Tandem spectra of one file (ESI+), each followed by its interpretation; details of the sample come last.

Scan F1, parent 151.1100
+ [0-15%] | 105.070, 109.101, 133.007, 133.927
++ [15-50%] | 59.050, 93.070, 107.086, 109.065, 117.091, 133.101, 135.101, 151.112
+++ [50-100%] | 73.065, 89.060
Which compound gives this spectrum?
Composition C10H15O+; not identified further. Estimated probability 0.92. tR 18 s.

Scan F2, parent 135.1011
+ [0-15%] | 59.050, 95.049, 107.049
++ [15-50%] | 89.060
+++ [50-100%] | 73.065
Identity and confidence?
Composition C6H15O3+; not identified further. Class: Organooxygen compounds. Estimated probability 1.00. tR 22 s.

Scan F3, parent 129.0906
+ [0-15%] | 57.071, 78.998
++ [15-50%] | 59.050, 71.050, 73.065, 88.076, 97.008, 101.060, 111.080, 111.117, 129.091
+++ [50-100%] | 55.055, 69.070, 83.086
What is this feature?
Main product ions: 111.080 C7H11O+, 83.086 C6H11+, 73.065 C4H9O+, 71.050 C4H7O+, 69.070 C5H9+, 55.055 C4H7+. C7H13O2+; most likely C7H12O2 as [M+H]+. No structure assigned. Estimated probability 0.92. tR 34 s.

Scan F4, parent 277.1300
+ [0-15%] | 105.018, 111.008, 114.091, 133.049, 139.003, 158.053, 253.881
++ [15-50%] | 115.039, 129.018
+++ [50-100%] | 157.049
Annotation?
Assigned ions: 157.049 C7H9O4+, 133.049 C5H9O4+, 129.018 C5H5O4+, 115.039 C5H7O3+. [M+H]+, C12H20O7, CCOC(=O)CC(O)(CC(=O)OCC)C(=O)OCC, Triethyl citrate [level 2]. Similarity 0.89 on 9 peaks. tR 39 s.

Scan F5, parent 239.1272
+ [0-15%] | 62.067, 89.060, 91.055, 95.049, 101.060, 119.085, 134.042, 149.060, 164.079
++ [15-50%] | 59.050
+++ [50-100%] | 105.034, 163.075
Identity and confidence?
C13H19O4+; most likely C13H18O4 as [M+H]+. No structure assigned. Estimated probability 0.99. tR 54 s.
Candidates for C13H18O4 [M+H]+, with the chance of each: 2-[2-(2-methoxyethoxy)ethoxy]-1-phenylethanone, COCCOCCOCC(=O)c1ccccc1: 0.14; 1-(2-hydroxypropoxy)propan-2-yl benzoate, CC(O)COCC(C)OC(=O)c1ccccc1: 0.09; something else: 0.77

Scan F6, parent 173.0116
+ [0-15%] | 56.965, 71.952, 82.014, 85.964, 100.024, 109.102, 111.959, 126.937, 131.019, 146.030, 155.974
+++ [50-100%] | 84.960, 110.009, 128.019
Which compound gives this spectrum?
No confident match or formula. tR 70 s.

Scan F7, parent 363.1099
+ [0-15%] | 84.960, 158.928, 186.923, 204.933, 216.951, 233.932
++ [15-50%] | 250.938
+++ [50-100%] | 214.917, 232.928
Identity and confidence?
No annotation. tR 71 s.

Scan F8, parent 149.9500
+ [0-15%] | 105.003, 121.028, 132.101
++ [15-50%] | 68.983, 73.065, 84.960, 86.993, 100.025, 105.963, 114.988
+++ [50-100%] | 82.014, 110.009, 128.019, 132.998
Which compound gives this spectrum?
No annotation. tR 73 s.

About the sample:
Listed for the study as a whole: Bacteria, Fungi
Instrument: Q Exactive Plus
Preparation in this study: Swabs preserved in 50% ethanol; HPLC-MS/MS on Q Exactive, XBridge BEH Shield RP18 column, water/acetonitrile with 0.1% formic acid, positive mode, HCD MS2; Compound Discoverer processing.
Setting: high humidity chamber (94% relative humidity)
Material: building material coupon swab
Dataset: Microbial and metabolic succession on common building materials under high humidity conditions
